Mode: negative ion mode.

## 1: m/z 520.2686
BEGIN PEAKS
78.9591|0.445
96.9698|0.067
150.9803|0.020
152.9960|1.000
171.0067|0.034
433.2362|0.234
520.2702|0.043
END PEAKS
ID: C24H43NO9P-; most likely C24H44NO9P as [M-H]-. No structure assigned. Class: Glycerophospholipids. Collision energy 27.5.
Annotated peaks: 78.9591 O3P- | 96.9698 H2O4P- | 152.9960 C3H6O5P- | 433.2362 C21H38O7P- (C3H5NO2 lost) | 520.2702 C24H43NO9P- (precursor)

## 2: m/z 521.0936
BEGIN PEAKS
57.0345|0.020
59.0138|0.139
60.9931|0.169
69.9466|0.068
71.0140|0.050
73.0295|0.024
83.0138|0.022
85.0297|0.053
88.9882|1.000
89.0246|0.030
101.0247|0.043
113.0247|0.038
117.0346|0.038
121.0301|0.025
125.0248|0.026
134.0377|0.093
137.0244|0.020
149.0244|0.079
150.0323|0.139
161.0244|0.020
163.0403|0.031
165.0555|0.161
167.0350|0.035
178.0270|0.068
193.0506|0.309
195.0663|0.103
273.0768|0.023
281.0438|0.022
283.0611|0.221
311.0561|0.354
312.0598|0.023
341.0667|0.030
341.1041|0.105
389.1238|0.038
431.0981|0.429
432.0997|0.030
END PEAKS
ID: Formula only (level 4): C23H22O14, [M-H]-. Collision energy 27.5.
Annotated peaks: 59.0138 C2H3O2- | 60.9931 CHO3- | 71.0140 C3H3O2- | 85.0297 C4H5O2- | 88.9882 C2HO4- | 101.0247 C4H5O3- | 149.0244 C8H5O3- | 150.0323 C8H6O3-• | 165.0555 C9H9O3- | 193.0506 C10H9O4- | 195.0663 C10H11O4- | 283.0611 C16H11O5- | 311.0561 C17H11O6- | 341.1041 C19H17O6- (C4H4O8 lost) | 431.0981 C21H19O10- (C2H2O4 lost)

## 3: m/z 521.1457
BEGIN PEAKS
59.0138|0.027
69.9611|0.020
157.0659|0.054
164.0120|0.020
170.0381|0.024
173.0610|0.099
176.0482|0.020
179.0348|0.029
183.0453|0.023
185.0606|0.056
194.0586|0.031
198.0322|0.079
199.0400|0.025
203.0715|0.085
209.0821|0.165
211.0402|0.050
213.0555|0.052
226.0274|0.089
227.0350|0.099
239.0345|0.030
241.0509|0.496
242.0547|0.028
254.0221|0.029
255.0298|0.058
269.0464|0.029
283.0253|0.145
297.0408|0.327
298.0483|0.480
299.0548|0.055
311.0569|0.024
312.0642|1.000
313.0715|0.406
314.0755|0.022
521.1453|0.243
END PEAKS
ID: C28H25O10-; most likely C28H26O10 as [M-H]-. No structure assigned. Collision energy 27.5.
Annotated peaks: 157.0659 C11H9O- | 173.0610 C11H9O2- | 185.0606 C12H9O2- | 203.0715 C12H11O3- | 209.0821 C11H13O4- | 211.0402 C13H7O3- | 213.0555 C13H9O3- | 227.0350 C13H7O4- | 241.0509 C14H9O4- | 297.0408 C16H9O6- | 298.0483 C16H10O6-• | 312.0642 C17H12O6-• | 313.0715 C17H13O6- | 521.1453 C28H25O10- (precursor)

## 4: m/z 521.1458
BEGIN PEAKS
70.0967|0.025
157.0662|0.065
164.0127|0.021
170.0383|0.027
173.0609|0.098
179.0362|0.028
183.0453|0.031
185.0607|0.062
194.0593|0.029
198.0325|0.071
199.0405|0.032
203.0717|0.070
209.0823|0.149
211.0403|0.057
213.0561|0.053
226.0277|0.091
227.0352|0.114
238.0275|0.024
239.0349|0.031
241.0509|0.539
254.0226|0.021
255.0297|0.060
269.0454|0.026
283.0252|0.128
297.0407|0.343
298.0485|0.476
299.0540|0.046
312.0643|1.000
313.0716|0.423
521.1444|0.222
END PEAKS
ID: C28H25O10-; most likely C28H26O10 as [M-H]-. No structure assigned. Collision energy 27.5.
Annotated peaks: 157.0662 C11H9O- | 173.0609 C11H9O2- | 185.0607 C12H9O2- | 203.0717 C12H11O3- | 209.0823 C11H13O4- | 211.0403 C13H7O3- | 213.0561 C13H9O3- | 227.0352 C13H7O4- | 241.0509 C14H9O4- | 297.0407 C16H9O6- | 298.0485 C16H10O6-• | 312.0643 C17H12O6-• | 313.0716 C17H13O6- | 521.1444 C28H25O10- (precursor)

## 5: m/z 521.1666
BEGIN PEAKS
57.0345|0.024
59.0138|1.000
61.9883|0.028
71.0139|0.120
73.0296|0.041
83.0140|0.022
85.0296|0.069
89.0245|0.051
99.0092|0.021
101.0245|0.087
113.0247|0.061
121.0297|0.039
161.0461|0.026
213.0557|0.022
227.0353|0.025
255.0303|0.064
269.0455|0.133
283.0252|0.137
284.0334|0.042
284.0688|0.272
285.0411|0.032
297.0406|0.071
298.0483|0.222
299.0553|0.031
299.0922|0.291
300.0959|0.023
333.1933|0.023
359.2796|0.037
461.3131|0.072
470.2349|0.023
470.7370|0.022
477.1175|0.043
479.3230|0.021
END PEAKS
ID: Composition C25H29O12-; not identified further. Collision energy 27.5.
Annotated peaks: 59.0138 C2H3O2- | 71.0139 C3H3O2- | 73.0296 C3H5O2- | 85.0296 C4H5O2- | 89.0245 C3H5O3- | 101.0245 C4H5O3- | 113.0247 C5H5O3- | 269.0455 C15H9O5- | 284.0688 C16H12O5-• | 297.0406 C16H9O6- | 298.0483 C16H10O6-• | 299.0922 C17H15O5-

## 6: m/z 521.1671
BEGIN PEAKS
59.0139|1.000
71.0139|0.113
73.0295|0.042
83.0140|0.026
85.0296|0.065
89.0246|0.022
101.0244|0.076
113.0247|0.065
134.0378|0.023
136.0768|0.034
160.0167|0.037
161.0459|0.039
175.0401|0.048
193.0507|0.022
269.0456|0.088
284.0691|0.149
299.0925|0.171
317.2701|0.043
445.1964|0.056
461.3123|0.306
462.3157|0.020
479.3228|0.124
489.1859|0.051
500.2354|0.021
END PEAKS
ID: Composition C25H29O12-; not identified further. Collision energy 27.5.
Annotated peaks: 59.0139 C2H3O2- | 71.0139 C3H3O2- | 73.0295 C3H5O2- | 85.0296 C4H5O2- | 101.0244 C4H5O3- | 113.0247 C5H5O3- | 175.0401 C10H7O3- | 269.0456 C15H9O5- | 284.0691 C16H12O5-• | 299.0925 C17H15O5-

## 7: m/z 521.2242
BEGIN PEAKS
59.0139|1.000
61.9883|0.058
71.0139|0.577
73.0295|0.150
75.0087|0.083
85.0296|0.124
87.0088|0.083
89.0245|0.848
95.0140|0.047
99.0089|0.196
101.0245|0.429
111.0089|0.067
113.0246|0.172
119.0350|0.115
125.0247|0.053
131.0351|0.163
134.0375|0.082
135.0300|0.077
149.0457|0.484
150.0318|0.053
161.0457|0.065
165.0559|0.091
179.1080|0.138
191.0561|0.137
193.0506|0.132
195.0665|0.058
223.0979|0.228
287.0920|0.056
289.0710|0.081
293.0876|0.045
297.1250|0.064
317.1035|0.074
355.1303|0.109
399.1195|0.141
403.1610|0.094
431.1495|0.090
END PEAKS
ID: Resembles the [M+HCOO]- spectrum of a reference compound (CC(C)=CCCC(C)=CCOC1OC(COC2OCC(O)(CO)C2O)C(O)C(O)C1O, m/z 493.2291); the precursor differs by +CO. 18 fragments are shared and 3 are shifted. Ion C23H37O13-, neutral C22H36O11. The formula is firmer than the structure. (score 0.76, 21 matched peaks). Collision energy 27.5.
Annotated peaks: 59.0139 C2H3O2- | 71.0139 C3H3O2- | 73.0295 C3H5O2- | 85.0296 C4H5O2- | 87.0088 C3H3O3- | 89.0245 C3H5O3- | 95.0140 C5H3O2- | 99.0089 C4H3O3- | 101.0245 C4H5O3- | 111.0089 C5H3O3- | 113.0246 C5H5O3- | 119.0350 C4H7O4- | 125.0247 C6H5O3- | 131.0351 C5H7O4- | 149.0457 C5H9O5- | 161.0457 C6H9O5- | 191.0561 C7H11O6- | 293.0876 C11H17O9-

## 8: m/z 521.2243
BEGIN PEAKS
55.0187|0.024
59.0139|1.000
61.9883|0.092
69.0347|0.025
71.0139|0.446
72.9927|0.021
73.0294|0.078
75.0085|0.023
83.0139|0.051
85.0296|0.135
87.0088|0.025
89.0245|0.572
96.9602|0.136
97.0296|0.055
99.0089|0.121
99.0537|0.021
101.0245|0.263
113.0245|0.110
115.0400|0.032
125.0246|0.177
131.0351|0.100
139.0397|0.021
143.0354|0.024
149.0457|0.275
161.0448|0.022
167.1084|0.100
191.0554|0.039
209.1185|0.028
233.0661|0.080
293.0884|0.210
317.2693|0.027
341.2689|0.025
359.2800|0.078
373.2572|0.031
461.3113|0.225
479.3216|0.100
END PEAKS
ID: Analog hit: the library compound | CC(C)=CCCC(C)=CCOC1OC(COC2OCC(O)(CO)C2O)C(O)C(O)C1O | [M+HCOO]- | delta +27.9949 | +CO. 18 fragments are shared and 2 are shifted. Formula C22H36O11, [M+HCOO]-. The link is tentative. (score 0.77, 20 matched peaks). Collision energy 27.5.
Annotated peaks: 55.0187 C3H3O- | 59.0139 C2H3O2- | 69.0347 C4H5O- | 71.0139 C3H3O2- | 72.9927 C2HO3- | 73.0294 C3H5O2- | 83.0139 C4H3O2- | 85.0296 C4H5O2- | 87.0088 C3H3O3- | 89.0245 C3H5O3- | 97.0296 C5H5O2- | 99.0089 C4H3O3- | 101.0245 C4H5O3- | 113.0245 C5H5O3- | 115.0400 C5H7O3- | 125.0246 C6H5O3- | 131.0351 C5H7O4- | 143.0354 C6H7O4- | 149.0457 C5H9O5- | 161.0448 C6H9O5- | 233.0661 C9H13O7- | 293.0884 C11H17O9-

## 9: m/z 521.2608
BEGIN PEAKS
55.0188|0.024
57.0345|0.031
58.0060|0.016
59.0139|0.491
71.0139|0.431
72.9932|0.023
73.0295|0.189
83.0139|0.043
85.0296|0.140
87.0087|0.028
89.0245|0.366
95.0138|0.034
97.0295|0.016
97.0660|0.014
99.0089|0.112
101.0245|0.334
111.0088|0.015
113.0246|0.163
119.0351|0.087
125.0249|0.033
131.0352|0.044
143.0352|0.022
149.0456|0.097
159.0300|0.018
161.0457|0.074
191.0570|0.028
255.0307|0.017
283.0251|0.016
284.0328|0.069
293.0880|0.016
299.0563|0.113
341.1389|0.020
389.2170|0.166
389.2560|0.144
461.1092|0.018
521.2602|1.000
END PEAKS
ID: Composition C24H41O12-; not identified further. Collision energy 27.5.
Annotated peaks: 55.0188 C3H3O- | 57.0345 C3H5O- | 59.0139 C2H3O2- | 71.0139 C3H3O2- | 72.9932 C2HO3- | 73.0295 C3H5O2- | 83.0139 C4H3O2- | 85.0296 C4H5O2- | 87.0087 C3H3O3- | 89.0245 C3H5O3- | 95.0138 C5H3O2- | 99.0089 C4H3O3- | 101.0245 C4H5O3- | 113.0246 C5H5O3- | 119.0351 C4H7O4- | 125.0249 C6H5O3- | 131.0352 C5H7O4- | 143.0352 C6H7O4- | 149.0456 C5H9O5- | 161.0457 C6H9O5- | 191.0570 C7H11O6- | 389.2560 C20H37O7- (C4H4O5 lost) | 521.2602 C24H41O12- (precursor)

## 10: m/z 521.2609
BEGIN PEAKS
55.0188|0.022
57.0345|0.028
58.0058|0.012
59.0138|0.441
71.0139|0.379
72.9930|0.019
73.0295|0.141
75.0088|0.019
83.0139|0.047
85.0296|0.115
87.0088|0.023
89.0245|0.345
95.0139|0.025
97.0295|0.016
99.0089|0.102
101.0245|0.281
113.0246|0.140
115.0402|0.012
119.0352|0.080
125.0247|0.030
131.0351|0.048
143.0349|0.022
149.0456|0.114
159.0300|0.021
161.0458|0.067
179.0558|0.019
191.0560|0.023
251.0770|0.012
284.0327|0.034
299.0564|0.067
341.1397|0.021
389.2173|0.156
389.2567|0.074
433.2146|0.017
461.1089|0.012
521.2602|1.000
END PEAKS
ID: C24H41O12-; most likely C24H42O12 as [M-H]-. No structure assigned. Collision energy 27.5.
Annotated peaks: 55.0188 C3H3O- | 57.0345 C3H5O- | 59.0138 C2H3O2- | 71.0139 C3H3O2- | 72.9930 C2HO3- | 73.0295 C3H5O2- | 75.0088 C2H3O3- | 83.0139 C4H3O2- | 85.0296 C4H5O2- | 87.0088 C3H3O3- | 89.0245 C3H5O3- | 95.0139 C5H3O2- | 99.0089 C4H3O3- | 101.0245 C4H5O3- | 113.0246 C5H5O3- | 119.0352 C4H7O4- | 125.0247 C6H5O3- | 131.0351 C5H7O4- | 143.0349 C6H7O4- | 149.0456 C5H9O5- | 159.0300 C6H7O5- | 161.0458 C6H9O5- | 179.0558 C6H11O6- | 191.0560 C7H11O6- | 521.2602 C24H41O12- (precursor)

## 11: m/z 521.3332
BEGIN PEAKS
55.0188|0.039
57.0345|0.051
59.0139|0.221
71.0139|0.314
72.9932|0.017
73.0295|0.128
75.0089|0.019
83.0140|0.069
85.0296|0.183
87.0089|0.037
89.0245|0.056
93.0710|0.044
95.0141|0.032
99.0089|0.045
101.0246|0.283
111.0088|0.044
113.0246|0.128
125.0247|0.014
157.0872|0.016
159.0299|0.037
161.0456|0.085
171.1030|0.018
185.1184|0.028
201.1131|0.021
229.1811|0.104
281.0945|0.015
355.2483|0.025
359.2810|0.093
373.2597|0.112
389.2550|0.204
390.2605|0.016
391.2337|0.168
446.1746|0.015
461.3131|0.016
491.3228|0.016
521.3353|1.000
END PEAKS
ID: C26H49O10-; most likely C26H50O10 as [M-H]-. No structure assigned. Collision energy 27.5.
Annotated peaks: 55.0188 C3H3O- | 57.0345 C3H5O- | 59.0139 C2H3O2- | 71.0139 C3H3O2- | 72.9932 C2HO3- | 73.0295 C3H5O2- | 75.0089 C2H3O3- | 83.0140 C4H3O2- | 85.0296 C4H5O2- | 87.0089 C3H3O3- | 89.0245 C3H5O3- | 93.0710 C7H9- | 95.0141 C5H3O2- | 99.0089 C4H3O3- | 101.0246 C4H5O3- | 111.0088 C5H3O3- | 113.0246 C5H5O3- | 125.0247 C6H5O3- | 157.0872 C8H13O3- | 159.0299 C6H7O5- | 161.0456 C6H9O5- | 171.1030 C9H15O3- | 185.1184 C10H17O3- | 201.1131 C10H17O4- | 229.1811 C13H25O3- | 359.2810 C20H39O5- (C6H10O5 lost) | 373.2597 C20H37O6- (C6H12O4 lost) | 389.2550 C20H37O7- (C6H12O3 lost) | 391.2337 C19H35O8- (C7H14O2 lost) | 461.3131 C24H45O8- (C2H4O2 lost) | 491.3228 C25H47O9- (CH2O lost) | 521.3353 C26H49O10- (precursor)

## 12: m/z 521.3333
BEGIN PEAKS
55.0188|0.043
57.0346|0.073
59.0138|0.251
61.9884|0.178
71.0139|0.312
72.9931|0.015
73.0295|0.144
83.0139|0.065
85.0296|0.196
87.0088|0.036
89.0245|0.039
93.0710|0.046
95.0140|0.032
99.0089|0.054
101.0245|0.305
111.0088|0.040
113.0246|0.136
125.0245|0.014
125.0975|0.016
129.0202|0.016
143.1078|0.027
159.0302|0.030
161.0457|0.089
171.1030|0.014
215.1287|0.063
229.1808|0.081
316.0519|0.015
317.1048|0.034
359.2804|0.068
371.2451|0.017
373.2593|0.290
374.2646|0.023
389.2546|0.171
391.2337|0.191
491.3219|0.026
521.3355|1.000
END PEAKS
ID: Composition C26H49O10-; not identified further. Collision energy 27.5.
Annotated peaks: 55.0188 C3H3O- | 57.0346 C3H5O- | 59.0138 C2H3O2- | 71.0139 C3H3O2- | 72.9931 C2HO3- | 73.0295 C3H5O2- | 83.0139 C4H3O2- | 85.0296 C4H5O2- | 87.0088 C3H3O3- | 89.0245 C3H5O3- | 93.0710 C7H9- | 95.0140 C5H3O2- | 99.0089 C4H3O3- | 101.0245 C4H5O3- | 111.0088 C5H3O3- | 113.0246 C5H5O3- | 125.0245 C6H5O3- | 125.0975 C8H13O- | 129.0202 C5H5O4- | 143.1078 C8H15O2- | 159.0302 C6H7O5- | 161.0457 C6H9O5- | 171.1030 C9H15O3- | 215.1287 C11H19O4- | 229.1808 C13H25O3- | 359.2804 C20H39O5- (C6H10O5 lost) | 371.2451 C20H35O6- (C6H14O4 lost) | 373.2593 C20H37O6- (C6H12O4 lost) | 389.2546 C20H37O7- (C6H12O3 lost) | 391.2337 C19H35O8- (C7H14O2 lost) | 491.3219 C25H47O9- (CH2O lost) | 521.3355 C26H49O10- (precursor)

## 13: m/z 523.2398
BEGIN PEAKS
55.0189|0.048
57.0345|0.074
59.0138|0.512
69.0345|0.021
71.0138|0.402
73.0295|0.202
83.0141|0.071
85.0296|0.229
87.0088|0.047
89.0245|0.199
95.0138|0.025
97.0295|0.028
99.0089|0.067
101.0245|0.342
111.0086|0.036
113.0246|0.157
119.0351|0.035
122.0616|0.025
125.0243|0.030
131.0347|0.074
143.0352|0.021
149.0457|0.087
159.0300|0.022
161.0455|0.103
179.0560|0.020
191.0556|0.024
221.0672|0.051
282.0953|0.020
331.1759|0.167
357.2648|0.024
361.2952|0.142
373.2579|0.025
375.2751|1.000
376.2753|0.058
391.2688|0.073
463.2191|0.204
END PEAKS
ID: Composition C23H39O13-; not identified further. Collision energy 27.5.
Annotated peaks: 55.0189 C3H3O- | 57.0345 C3H5O- | 59.0138 C2H3O2- | 71.0138 C3H3O2- | 73.0295 C3H5O2- | 83.0141 C4H3O2- | 85.0296 C4H5O2- | 87.0088 C3H3O3- | 89.0245 C3H5O3- | 99.0089 C4H3O3- | 101.0245 C4H5O3- | 113.0246 C5H5O3- | 131.0347 C5H7O4- | 149.0457 C5H9O5- | 161.0455 C6H9O5- | 221.0672 C8H13O7- | 331.1759 C16H27O7- (C7H12O6 lost) | 463.2191 C21H35O11- (C2H4O2 lost)

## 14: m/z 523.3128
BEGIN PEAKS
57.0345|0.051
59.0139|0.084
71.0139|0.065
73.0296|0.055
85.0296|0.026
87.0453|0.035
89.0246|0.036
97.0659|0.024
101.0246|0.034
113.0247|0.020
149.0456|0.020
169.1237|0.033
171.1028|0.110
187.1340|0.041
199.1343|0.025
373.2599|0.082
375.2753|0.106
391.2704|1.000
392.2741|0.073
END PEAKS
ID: Best ion formula, uncertain: C25H47O11-. Collision energy 27.5.
Annotated peaks: 57.0345 C3H5O- | 59.0139 C2H3O2- | 71.0139 C3H3O2- | 73.0296 C3H5O2- | 171.1028 C9H15O3- | 187.1340 C10H19O3- | 373.2599 C20H37O6- (C5H10O5 lost) | 375.2753 C20H39O6- (C5H8O5 lost) | 391.2704 C20H39O7- (C5H8O4 lost)

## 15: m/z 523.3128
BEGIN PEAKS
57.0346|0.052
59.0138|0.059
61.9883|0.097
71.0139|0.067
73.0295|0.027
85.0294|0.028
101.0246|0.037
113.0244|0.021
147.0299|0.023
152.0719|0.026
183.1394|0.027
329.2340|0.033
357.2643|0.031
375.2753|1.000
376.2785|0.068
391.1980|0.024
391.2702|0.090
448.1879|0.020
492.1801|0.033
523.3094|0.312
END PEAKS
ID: C25H47O11-; most likely C25H48O11 as [M-H]-. No structure assigned. Collision energy 27.5.
Annotated peaks: 57.0346 C3H5O- | 59.0138 C2H3O2- | 71.0139 C3H3O2- | 375.2753 C20H39O6- (C5H8O5 lost) | 391.2702 C20H39O7- (C5H8O4 lost) | 523.3094 C25H47O11- (precursor)

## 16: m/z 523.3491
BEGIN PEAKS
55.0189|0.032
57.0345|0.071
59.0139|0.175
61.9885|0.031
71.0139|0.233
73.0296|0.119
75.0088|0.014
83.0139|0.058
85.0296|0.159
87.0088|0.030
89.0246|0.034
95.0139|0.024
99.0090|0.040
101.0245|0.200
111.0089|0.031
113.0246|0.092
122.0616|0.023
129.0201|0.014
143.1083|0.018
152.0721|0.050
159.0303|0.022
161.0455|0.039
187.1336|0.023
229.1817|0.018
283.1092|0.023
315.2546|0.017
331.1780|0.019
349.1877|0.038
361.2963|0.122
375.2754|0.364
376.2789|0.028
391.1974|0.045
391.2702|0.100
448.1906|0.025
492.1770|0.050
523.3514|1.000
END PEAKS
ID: C26H51O10-; most likely C26H52O10 as [M-H]-. No structure assigned. Class: Fatty Acyls. Collision energy 27.5.
Annotated peaks: 55.0189 C3H3O- | 57.0345 C3H5O- | 59.0139 C2H3O2- | 71.0139 C3H3O2- | 73.0296 C3H5O2- | 83.0139 C4H3O2- | 85.0296 C4H5O2- | 87.0088 C3H3O3- | 89.0246 C3H5O3- | 95.0139 C5H3O2- | 99.0090 C4H3O3- | 101.0245 C4H5O3- | 111.0089 C5H3O3- | 113.0246 C5H5O3- | 143.1083 C8H15O2- | 159.0303 C6H7O5- | 161.0455 C6H9O5- | 187.1336 C10H19O3- | 229.1817 C13H25O3- | 315.2546 C18H35O4- | 349.1877 C16H29O8- (C10H22O2 lost) | 361.2963 C20H41O5- (C6H10O5 lost) | 375.2754 C20H39O6- (C6H12O4 lost) | 391.2702 C20H39O7- (C6H12O3 lost) | 523.3514 C26H51O10- (precursor)

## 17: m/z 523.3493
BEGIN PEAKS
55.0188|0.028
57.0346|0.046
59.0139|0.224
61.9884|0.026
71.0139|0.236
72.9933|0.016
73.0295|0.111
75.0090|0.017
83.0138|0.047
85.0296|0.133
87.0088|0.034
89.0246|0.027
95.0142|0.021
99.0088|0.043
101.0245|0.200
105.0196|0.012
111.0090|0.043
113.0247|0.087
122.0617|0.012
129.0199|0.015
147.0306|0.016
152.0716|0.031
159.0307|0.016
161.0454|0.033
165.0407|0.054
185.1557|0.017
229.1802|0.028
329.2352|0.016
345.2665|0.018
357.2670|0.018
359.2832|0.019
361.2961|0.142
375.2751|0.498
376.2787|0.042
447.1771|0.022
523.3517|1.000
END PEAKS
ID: C26H51O10-; most likely C26H52O10 as [M-H]-. No structure assigned. Collision energy 27.5.
Annotated peaks: 55.0188 C3H3O- | 57.0346 C3H5O- | 59.0139 C2H3O2- | 71.0139 C3H3O2- | 73.0295 C3H5O2- | 83.0138 C4H3O2- | 85.0296 C4H5O2- | 87.0088 C3H3O3- | 89.0246 C3H5O3- | 95.0142 C5H3O2- | 99.0088 C4H3O3- | 101.0245 C4H5O3- | 111.0090 C5H3O3- | 113.0247 C5H5O3- | 161.0454 C6H9O5- | 165.0407 C5H9O6- | 361.2961 C20H41O5- (C6H10O5 lost) | 375.2751 C20H39O6- (C6H12O4 lost) | 523.3517 C26H51O10- (precursor)

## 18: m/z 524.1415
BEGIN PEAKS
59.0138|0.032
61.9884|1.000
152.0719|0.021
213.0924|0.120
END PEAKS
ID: The ion is best explained as C23H26NO13-. Collision energy 27.5.
Annotated peaks: 213.0924 C14H13O2-

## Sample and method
Study organism: Amorpha fruticosa
MS platform: Q Exactive
Title: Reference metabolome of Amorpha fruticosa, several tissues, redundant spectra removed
